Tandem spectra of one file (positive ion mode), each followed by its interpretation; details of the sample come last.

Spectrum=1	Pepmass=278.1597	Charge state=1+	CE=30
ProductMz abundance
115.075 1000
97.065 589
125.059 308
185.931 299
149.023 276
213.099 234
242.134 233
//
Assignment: Composition C12H24NO6+; not identified further. Confidence 0.96. tR 22 s.
Annotated peaks: 213.099 C10H15NO4+• | 149.023 C8H5O3+ | 125.059 C7H9O2+ | 115.075 C6H11O2+ | 97.065 C6H9O+

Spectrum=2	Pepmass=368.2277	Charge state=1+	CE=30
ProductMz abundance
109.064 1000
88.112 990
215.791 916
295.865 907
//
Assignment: Composition C16H34NO8+; not identified further. This ion alone may not settle the call. Confidence 0.93. tR 16 s.
Annotated peaks: 109.064 C7H9O+ | 88.112 C5H14N+

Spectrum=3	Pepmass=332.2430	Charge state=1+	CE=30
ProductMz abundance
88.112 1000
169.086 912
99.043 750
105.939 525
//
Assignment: Composition C17H34NO5+; not identified further. Confidence 0.93. tR 14 s.
Annotated peaks: 169.086 C9H13O3+ | 99.043 C5H7O2+ | 88.112 C5H14N+

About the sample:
Organism: Caenorhabditis elegans
Acquired on: Thermo Orbitrap ID-X Tribrid
Genotype: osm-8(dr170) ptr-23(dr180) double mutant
Material: whole worms (day 1 adults)
Time: day 1 adult
Method: positive mode lipidomics, C18
Medium: NGM plates with OP50, 51 mM NaCl
Run details: sample source: C.Elegans tissue
Project: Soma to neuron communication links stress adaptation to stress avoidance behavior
